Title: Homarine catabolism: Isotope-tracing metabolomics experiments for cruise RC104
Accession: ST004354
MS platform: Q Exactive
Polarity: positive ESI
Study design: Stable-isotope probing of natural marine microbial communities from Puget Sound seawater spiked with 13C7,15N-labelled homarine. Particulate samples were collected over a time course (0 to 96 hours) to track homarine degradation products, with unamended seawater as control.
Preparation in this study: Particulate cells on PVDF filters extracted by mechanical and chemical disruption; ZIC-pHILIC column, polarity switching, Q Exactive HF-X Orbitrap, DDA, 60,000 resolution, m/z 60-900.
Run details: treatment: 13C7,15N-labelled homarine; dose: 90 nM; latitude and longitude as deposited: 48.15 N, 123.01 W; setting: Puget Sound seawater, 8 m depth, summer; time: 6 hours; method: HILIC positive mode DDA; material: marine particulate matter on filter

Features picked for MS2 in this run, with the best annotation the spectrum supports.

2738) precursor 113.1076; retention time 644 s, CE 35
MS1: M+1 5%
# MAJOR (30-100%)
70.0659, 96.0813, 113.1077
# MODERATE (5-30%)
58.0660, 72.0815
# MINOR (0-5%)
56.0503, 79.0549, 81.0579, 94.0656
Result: Likely formula C6H12N2 ([M+H]+, ion C6H13N2+). (p = 0.96).
Peak formulas, by exact mass: 56.0503 C3H6N+ (loss of C3H7N); 58.0660 C3H8N+ (loss of C3H5N); 70.0659 C4H8N+ (loss of C2H5N); 72.0815 C4H10N+ (loss of C2H3N); 96.0813 C6H10N+ (loss of NH3); 113.1077 precursor

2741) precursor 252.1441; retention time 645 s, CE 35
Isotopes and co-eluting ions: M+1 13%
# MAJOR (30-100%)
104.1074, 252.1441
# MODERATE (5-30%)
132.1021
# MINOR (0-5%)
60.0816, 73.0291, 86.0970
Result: Best ion formula, uncertain: C10H22NO6+. (p = 0.80).
Peak formulas, by exact mass: 104.1074 C5H14NO+; 132.1021 C6H14NO2+; 252.1441 precursor

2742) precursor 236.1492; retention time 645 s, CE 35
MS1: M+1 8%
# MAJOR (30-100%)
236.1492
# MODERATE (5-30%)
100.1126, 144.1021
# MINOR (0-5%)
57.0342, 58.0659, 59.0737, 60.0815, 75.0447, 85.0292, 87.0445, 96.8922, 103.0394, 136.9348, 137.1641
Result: Ion formula C10H22NO5+; adduct and structure open. (p = 0.96).
Peak formulas, by exact mass: 57.0342 C3H5O+; 58.0659 C3H8N+; 60.0815 C3H10N+; 75.0447 C3H7O2+; 85.0292 C4H5O2+; 87.0445 C4H7O2+; 100.1126 C6H14N+; 103.0394 C4H7O3+; 144.1021 C7H14NO2+ (loss of C3H8O3); 236.1492 precursor
Candidates for C10H21NO5 [M]+, with the chance of each: C[N+](C)(C)C(CCOCC(O)CO)C(=O)[O-] 0.30; not listed 0.70

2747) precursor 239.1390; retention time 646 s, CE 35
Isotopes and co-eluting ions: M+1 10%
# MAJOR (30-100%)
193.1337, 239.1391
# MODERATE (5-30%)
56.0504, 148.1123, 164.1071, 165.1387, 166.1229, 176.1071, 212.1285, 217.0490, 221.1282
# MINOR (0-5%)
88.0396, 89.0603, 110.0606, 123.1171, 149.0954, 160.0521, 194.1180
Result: Ion formula C12H19N2O3+; adduct and structure open. Class: Carboxylic acids and derivatives. (p = 0.98).
Peak formulas, by exact mass: 56.0504 C3H6N+; 110.0606 C6H8NO+; 148.1123 C10H14N+ (loss of C2H5NO3); 164.1071 C10H14NO+ (loss of C2H5NO2); 165.1387 C10H17N2+ (loss of C2H2O3); 166.1229 C10H16NO+ (loss of C2H3NO2); 176.1071 C11H14NO+ (loss of CH5NO2); 193.1337 C11H17N2O+ (loss of CH2O2); 194.1180 C11H16NO2+ (loss of CH3NO); 212.1285 C11H18NO3+ (loss of HCN); 221.1282 C12H17N2O2+ (loss of H2O); 239.1391 precursor
Candidates for C12H18N2O3 [M+H]+, with the chance of each: O=C(O)C1C2CNCC(C2)C2CCCC(=O)N21 0.04; 2-amino-6-(2-formyl-5-methylpyrrol-1-yl)hexanoic acid, Cc1ccc(C=O)n1CCCCC(N)C(=O)O (in silico) 0.04; O=C(O)C1CC2(CN1)CC1(CCCC1)NC2=O 0.03; not listed 0.89

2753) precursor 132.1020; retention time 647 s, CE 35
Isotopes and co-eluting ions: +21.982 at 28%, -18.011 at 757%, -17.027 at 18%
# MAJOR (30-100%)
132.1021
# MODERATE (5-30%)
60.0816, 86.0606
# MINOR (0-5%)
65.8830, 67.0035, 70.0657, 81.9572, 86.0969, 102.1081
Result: Ion formula C6H14NO2+; adduct and structure open. (p = 0.97).
Peak formulas, by exact mass: 60.0816 C3H10N+ (loss of C3H4O2); 70.0657 C4H8N+ (loss of C2H6O2); 86.0606 C4H8NO+ (loss of C2H6O); 86.0969 C5H12N+ (loss of CH2O2); 132.1021 precursor

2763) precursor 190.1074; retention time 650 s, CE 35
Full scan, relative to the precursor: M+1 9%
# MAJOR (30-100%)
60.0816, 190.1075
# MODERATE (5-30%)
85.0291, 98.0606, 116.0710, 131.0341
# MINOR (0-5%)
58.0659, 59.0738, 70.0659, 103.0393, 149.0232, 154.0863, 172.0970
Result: Ion formula C8H16NO4+; adduct and structure open. (p = 1.00).
Peak formulas, by exact mass: 58.0659 C3H8N+; 60.0816 C3H10N+; 85.0291 C4H5O2+; 98.0606 C5H8NO+ (loss of C3H8O3); 103.0393 C4H7O3+ (loss of C4H9NO); 116.0710 C5H10NO2+ (loss of C3H6O2); 131.0341 C5H7O4+ (loss of C3H9N); 190.1075 precursor

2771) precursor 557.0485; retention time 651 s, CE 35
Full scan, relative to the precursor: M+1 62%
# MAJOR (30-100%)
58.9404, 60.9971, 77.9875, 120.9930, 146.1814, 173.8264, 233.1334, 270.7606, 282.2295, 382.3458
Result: Not annotated.

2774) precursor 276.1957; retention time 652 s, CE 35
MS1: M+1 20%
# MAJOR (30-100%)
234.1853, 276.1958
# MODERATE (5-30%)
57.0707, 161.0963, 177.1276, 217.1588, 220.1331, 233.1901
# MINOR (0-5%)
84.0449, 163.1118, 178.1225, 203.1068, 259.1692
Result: Ion formula C17H26NO2+; adduct and structure open. (p = 0.93).
Peak formulas, by exact mass: 57.0707 C4H9+; 161.0963 C11H13O+; 177.1276 C12H17O+ (loss of C5H9NO); 203.1068 C13H15O2+ (loss of C4H11N); 217.1588 C15H21O+ (loss of C2H5NO); 220.1331 C13H18NO2+ (loss of C4H8); 233.1901 C16H25O+ (loss of HNCO); 234.1853 C15H24NO+ (loss of C2H2O); 276.1958 precursor
Candidates for C17H25NO2 [M+H]+, with the chance of each: CC(C)(C)c1cc(C2CC(=O)N2)cc(C(C)(C)C)c1O (in silico) 0.10; 3-(3,5-ditert-butyl-2-hydroxyphenyl)prop-2-enamide, CC(C)(C)c1cc(C=CC(N)=O)c(O)c(C(C)(C)C)c1 0.03; not listed 0.87

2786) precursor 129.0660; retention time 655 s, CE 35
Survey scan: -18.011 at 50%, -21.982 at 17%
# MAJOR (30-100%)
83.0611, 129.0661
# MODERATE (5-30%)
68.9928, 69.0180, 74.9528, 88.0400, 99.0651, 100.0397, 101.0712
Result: Likely formula C5H8N2O2 ([M+H]+, ion C5H9N2O2+). Class: Carboxylic acids and derivatives. (p = 0.83).
Peak formulas, by exact mass: 83.0611 C4H7N2+ (loss of CH2O2); 88.0400 C3H6NO2+ (loss of C2H3N); 100.0397 C4H6NO2+ (loss of CH3N); 101.0712 C4H9N2O+ (loss of CO); 129.0661 precursor
Candidates for C5H8N2O2 [M+H]+, with the chance of each: 1,2,5,6-tetrahydropyrimidine-6-carboxylic acid, O=C(O)C1CC=NCN1 0.10; 1,2,3,6-tetrahydropyrazine-2-carboxylic acid, O=C(O)C1CN=CCN1 0.08; not listed 0.82

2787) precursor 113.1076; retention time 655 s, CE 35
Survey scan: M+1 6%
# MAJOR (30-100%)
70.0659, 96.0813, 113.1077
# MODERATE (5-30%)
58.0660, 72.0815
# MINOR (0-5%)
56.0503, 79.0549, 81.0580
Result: Likely formula C6H12N2 ([M+H]+, ion C6H13N2+). (p = 0.96).
Peak formulas, by exact mass: 56.0503 C3H6N+ (loss of C3H7N); 58.0660 C3H8N+ (loss of C3H5N); 70.0659 C4H8N+ (loss of C2H5N); 72.0815 C4H10N+ (loss of C2H3N); 96.0813 C6H10N+ (loss of NH3); 113.1077 precursor

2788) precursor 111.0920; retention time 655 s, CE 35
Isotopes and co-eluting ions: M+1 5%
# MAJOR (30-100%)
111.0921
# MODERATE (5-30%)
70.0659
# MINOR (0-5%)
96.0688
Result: Ion formula C6H11N2+; adduct and structure open. (p = 0.99).
Peak formulas, by exact mass: 70.0659 C4H8N+ (loss of C2H3N); 111.0921 precursor

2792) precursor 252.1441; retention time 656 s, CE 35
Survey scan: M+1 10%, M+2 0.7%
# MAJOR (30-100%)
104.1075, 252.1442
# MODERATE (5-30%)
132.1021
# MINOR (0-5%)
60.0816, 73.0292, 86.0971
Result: Best ion formula, uncertain: C10H22NO6+. (p = 0.80).
Peak formulas, by exact mass: 104.1075 C5H14NO+; 132.1021 C6H14NO2+; 252.1442 precursor

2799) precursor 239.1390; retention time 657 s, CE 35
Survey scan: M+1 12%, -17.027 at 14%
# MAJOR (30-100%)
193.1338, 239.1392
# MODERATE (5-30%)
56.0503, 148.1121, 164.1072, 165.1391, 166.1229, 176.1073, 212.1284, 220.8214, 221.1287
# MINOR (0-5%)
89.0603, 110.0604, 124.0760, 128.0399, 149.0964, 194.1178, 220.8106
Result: Ion formula C12H19N2O3+; adduct and structure open. (p = 0.98).
Peak formulas, by exact mass: 56.0503 C3H6N+; 110.0604 C6H8NO+; 148.1121 C10H14N+ (loss of C2H5NO3); 164.1072 C10H14NO+ (loss of C2H5NO2); 165.1391 C10H17N2+ (loss of C2H2O3); 166.1229 C10H16NO+ (loss of C2H3NO2); 176.1073 C11H14NO+ (loss of CH5NO2); 193.1338 C11H17N2O+ (loss of CH2O2); 212.1284 C11H18NO3+ (loss of HCN); 221.1287 C12H17N2O2+ (loss of H2O); 239.1392 precursor
Candidates for C12H18N2O3 [M+H]+, with the chance of each: O=C(O)C1C2CNCC(C2)C2CCCC(=O)N21 0.04; 2-amino-6-(2-formyl-5-methylpyrrol-1-yl)hexanoic acid, Cc1ccc(C=O)n1CCCCC(N)C(=O)O (in silico) 0.04; O=C(O)C1CC2(CN1)CC1(CCCC1)NC2=O 0.03; not listed 0.89

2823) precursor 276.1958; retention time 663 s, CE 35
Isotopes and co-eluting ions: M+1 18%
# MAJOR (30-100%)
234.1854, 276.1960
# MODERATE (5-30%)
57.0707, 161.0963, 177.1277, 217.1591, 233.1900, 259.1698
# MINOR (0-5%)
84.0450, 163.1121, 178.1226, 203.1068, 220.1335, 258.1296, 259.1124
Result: Ion formula C17H26NO2+; adduct and structure open. (p = 0.93).
Peak formulas, by exact mass: 57.0707 C4H9+; 161.0963 C11H13O+; 177.1277 C12H17O+ (loss of C5H9NO); 217.1591 C15H21O+ (loss of C2H5NO); 220.1335 C13H18NO2+ (loss of C4H8); 233.1900 C16H25O+ (loss of HNCO); 234.1854 C15H24NO+ (loss of C2H2O); 259.1698 C17H23O2+ (loss of NH3); 276.1960 precursor
Candidates for C17H25NO2 [M+H]+, with the chance of each: CC(C)(C)c1cc(C2CC(=O)N2)cc(C(C)(C)C)c1O (in silico) 0.10; 3-(3,5-ditert-butyl-2-hydroxyphenyl)prop-2-enamide, CC(C)(C)c1cc(C=CC(N)=O)c(O)c(C(C)(C)C)c1 0.03; not listed 0.87

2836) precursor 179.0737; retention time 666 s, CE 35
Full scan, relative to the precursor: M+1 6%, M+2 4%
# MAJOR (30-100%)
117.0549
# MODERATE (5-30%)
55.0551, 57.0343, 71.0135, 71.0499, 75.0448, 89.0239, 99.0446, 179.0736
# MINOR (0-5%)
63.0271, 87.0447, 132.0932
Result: Level 2: C7H14O3S | [M+H]+ | C[S+](C)CCC(O)CC(=O)[O-]. Belongs to Organic acids and derivatives > Hydroxy acids and derivatives.
Peak formulas, by exact mass: 55.0551 C4H7+; 57.0343 C3H5O+; 63.0271 C2H7S+; 71.0135 C3H3O2+; 71.0499 C4H7O+; 75.0448 C3H7O2+; 87.0447 C4H7O2+ (loss of C3H8OS); 89.0239 C3H5O3+ (loss of C4H10S); 99.0446 C5H7O2+ (loss of C2H8OS); 117.0549 C5H9O3+ (loss of C2H6S); 179.0736 precursor

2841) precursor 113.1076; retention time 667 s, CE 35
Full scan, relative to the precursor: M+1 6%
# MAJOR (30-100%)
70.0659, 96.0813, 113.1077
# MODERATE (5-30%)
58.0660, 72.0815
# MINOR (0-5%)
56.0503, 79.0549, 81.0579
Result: Likely formula C6H12N2 ([M+H]+, ion C6H13N2+). (p = 0.96).
Peak formulas, by exact mass: 58.0660 C3H8N+ (loss of C3H5N); 70.0659 C4H8N+ (loss of C2H5N); 72.0815 C4H10N+ (loss of C2H3N); 96.0813 C6H10N+ (loss of NH3); 113.1077 precursor

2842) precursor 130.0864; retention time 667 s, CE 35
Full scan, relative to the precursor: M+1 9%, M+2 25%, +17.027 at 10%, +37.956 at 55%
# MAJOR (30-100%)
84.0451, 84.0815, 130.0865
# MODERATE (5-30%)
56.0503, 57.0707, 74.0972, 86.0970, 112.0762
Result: Ion formula C6H12NO2+; adduct and structure open. Class: Carboxylic acids and derivatives. (p = 1.00).
Peak formulas, by exact mass: 56.0503 C3H6N+ (loss of C3H6O2); 57.0707 C4H9+ (loss of C2H3NO2); 74.0972 C4H12N+ (loss of C2O2); 84.0451 C4H6NO+ (loss of C2H6O); 84.0815 C5H10N+ (loss of CH2O2); 86.0970 C5H12N+ (loss of CO2); 112.0762 C6H10NO+ (loss of H2O); 130.0865 precursor

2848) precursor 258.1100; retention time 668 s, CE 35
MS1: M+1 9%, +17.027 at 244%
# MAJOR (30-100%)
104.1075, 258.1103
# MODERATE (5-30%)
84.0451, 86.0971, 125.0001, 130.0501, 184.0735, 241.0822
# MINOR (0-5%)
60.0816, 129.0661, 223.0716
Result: Level 2: Glycero-3-phosphocholine | C8H21NO6P | [M]+ | C[N+](C)(C)CCOP(=O)(O)OCC(O)CO Regioisomers cannot be ruled out by MS2.
Peak formulas, by exact mass: 60.0816 C3H10N+; 86.0971 C5H12N+; 104.1075 C5H14NO+; 125.0001 C2H6O4P+; 184.0735 C5H15NO4P+ (loss of C3H6O2); 258.1103 precursor

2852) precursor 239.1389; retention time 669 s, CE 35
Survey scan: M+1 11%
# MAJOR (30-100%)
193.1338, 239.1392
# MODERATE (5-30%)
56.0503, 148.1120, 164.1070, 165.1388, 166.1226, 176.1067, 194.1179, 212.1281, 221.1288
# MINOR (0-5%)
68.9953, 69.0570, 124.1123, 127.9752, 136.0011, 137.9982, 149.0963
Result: Ion formula C12H19N2O3+; adduct and structure open. (p = 0.98).
Peak formulas, by exact mass: 56.0503 C3H6N+; 148.1120 C10H14N+ (loss of C2H5NO3); 149.0963 C10H13O+ (loss of C2H6N2O2); 164.1070 C10H14NO+ (loss of C2H5NO2); 165.1388 C10H17N2+ (loss of C2H2O3); 166.1226 C10H16NO+ (loss of C2H3NO2); 176.1067 C11H14NO+ (loss of CH5NO2); 193.1338 C11H17N2O+ (loss of CH2O2); 194.1179 C11H16NO2+ (loss of CH3NO); 212.1281 C11H18NO3+ (loss of HCN); 221.1288 C12H17N2O2+ (loss of H2O); 239.1392 precursor
Candidates for C12H18N2O3 [M+H]+, with the chance of each: O=C(O)C1C2CNCC(C2)C2CCCC(=O)N21 0.04; 2-amino-6-(2-formyl-5-methylpyrrol-1-yl)hexanoic acid, Cc1ccc(C=O)n1CCCCC(N)C(=O)O (in silico) 0.04; O=C(O)C1CC2(CN1)CC1(CCCC1)NC2=O 0.03; not listed 0.89

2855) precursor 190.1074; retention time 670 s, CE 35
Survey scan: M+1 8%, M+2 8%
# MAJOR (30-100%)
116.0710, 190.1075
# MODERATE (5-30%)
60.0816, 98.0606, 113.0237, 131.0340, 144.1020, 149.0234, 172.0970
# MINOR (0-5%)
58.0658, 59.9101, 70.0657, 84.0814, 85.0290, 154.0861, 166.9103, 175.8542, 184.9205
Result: Ion formula C8H16NO4+; adduct and structure open. (p = 0.99).
Peak formulas, by exact mass: 58.0658 C3H8N+; 60.0816 C3H10N+; 84.0814 C5H10N+; 85.0290 C4H5O2+; 98.0606 C5H8NO+ (loss of C3H8O3); 113.0237 C5H5O3+ (loss of C3H11NO); 116.0710 C5H10NO2+ (loss of C3H6O2); 131.0340 C5H7O4+ (loss of C3H9N); 144.1020 C7H14NO2+ (loss of CH2O2); 154.0861 C8H12NO2+ (loss of 2 H2O); 172.0970 C8H14NO3+ (loss of H2O); 190.1075 precursor

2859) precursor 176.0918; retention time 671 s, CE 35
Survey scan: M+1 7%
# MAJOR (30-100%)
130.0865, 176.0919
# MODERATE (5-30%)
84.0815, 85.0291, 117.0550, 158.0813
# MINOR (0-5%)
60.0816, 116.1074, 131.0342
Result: Likely formula C7H13NO4 ([M+H]+, ion C7H14NO4+). Class: Carboxylic acids and derivatives. (p = 0.99).
Peak formulas, by exact mass: 60.0816 C3H10N+; 84.0815 C5H10N+ (loss of C2H4O4); 85.0291 C4H5O2+ (loss of C3H9NO2); 117.0550 C5H9O3+ (loss of C2H5NO); 130.0865 C6H12NO2+ (loss of CH2O2); 158.0813 C7H12NO3+ (loss of H2O); 176.0919 precursor
Candidates for C7H13NO4 [M+H]+, with the chance of each: 2-(dimethylamino)pentanedioic acid, CN(C)C(CCC(=O)O)C(=O)O 0.19; 2-(ethylamino)pentanedioic acid, CCNC(CCC(=O)O)C(=O)O 0.03; not listed 0.78

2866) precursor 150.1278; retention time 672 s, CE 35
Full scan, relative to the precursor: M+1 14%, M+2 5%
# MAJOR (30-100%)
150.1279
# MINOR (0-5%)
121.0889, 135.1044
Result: Ion formula C10H16N+; adduct and structure open. (p = 1.00).
Peak formulas, by exact mass: 121.0889 C8H11N+•; 135.1044 C9H13N+•; 150.1279 precursor

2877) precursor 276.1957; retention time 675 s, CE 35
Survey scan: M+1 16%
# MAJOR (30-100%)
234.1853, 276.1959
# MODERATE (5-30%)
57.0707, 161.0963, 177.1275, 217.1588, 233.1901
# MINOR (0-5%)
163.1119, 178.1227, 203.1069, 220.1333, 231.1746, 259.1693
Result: Ion formula C17H26NO2+; adduct and structure open. (p = 0.93).
Peak formulas, by exact mass: 57.0707 C4H9+; 161.0963 C11H13O+; 177.1275 C12H17O+ (loss of C5H9NO); 217.1588 C15H21O+ (loss of C2H5NO); 220.1333 C13H18NO2+ (loss of C4H8); 233.1901 C16H25O+ (loss of HNCO); 234.1853 C15H24NO+ (loss of C2H2O); 259.1693 C17H23O2+ (loss of NH3); 276.1959 precursor
Candidates for C17H25NO2 [M+H]+, with the chance of each: CC(C)(C)c1cc(C2CC(=O)N2)cc(C(C)(C)C)c1O (in silico) 0.10; 3-(3,5-ditert-butyl-2-hydroxyphenyl)prop-2-enamide, CC(C)(C)c1cc(C=CC(N)=O)c(O)c(C(C)(C)C)c1 0.03; not listed 0.87

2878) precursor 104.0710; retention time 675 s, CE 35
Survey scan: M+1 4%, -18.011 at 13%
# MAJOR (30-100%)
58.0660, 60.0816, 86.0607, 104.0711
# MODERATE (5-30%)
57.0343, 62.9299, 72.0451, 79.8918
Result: Likely formula C4H9NO2 ([M+H]+, ion C4H10NO2+). Class: Carboxylic acids and derivatives. (p = 0.98).
Peak formulas, by exact mass: 57.0343 C3H5O+ (loss of CH5NO); 58.0660 C3H8N+ (loss of CH2O2); 60.0816 C3H10N+ (loss of CO2); 72.0451 C3H6NO+ (loss of CH4O); 86.0607 C4H8NO+ (loss of H2O); 104.0711 precursor
Candidates for C4H9NO2 [M+H]+, with the chance of each: 3-aminoisobutanoic acid, CC(CN)C(=O)O 0.46; not listed 0.54

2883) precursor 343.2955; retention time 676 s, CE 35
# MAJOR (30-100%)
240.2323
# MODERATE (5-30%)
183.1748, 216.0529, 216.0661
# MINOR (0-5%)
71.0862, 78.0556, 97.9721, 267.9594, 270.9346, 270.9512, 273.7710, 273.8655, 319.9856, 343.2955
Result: Ion formula C19H39N2O3+; adduct and structure open. Class: Carboxylic acids and derivatives. (p = 0.99).
Peak formulas, by exact mass: 183.1748 C12H23O+; 240.2323 C15H30NO+; 343.2955 precursor

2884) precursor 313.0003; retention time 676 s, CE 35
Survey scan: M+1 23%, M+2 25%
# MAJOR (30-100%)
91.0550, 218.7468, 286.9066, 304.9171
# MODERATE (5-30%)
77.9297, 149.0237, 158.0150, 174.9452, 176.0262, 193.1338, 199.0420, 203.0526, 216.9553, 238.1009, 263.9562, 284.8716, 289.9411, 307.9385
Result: No confident match or formula.

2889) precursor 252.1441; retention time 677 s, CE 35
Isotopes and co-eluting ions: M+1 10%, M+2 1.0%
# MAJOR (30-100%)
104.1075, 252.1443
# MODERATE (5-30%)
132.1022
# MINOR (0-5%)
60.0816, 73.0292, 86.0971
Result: Best ion formula, uncertain: C10H22NO6+. (p = 0.80).
Peak formulas, by exact mass: 104.1075 C5H14NO+; 132.1022 C6H14NO2+; 252.1443 precursor

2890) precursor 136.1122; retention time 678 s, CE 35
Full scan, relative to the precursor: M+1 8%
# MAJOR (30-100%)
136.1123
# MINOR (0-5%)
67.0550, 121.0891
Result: Ion formula C9H14N+; adduct and structure open. (p = 1.00).
Peak formulas, by exact mass: 67.0550 C5H7+ (loss of C4H7N); 121.0891 C8H11N+•; 136.1123 precursor

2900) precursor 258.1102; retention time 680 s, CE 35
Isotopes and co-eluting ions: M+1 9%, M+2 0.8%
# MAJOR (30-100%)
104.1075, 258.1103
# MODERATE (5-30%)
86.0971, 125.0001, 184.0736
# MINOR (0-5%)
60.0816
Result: [M]+ of Glycero-3-phosphocholine (C8H21NO6P); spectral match. C[N+](C)(C)CCOP(=O)(O)OCC(O)CO.
Peak formulas, by exact mass: 60.0816 C3H10N+; 86.0971 C5H12N+; 104.1075 C5H14NO+; 125.0001 C2H6O4P+; 184.0736 C5H15NO4P+ (loss of C3H6O2); 258.1103 precursor
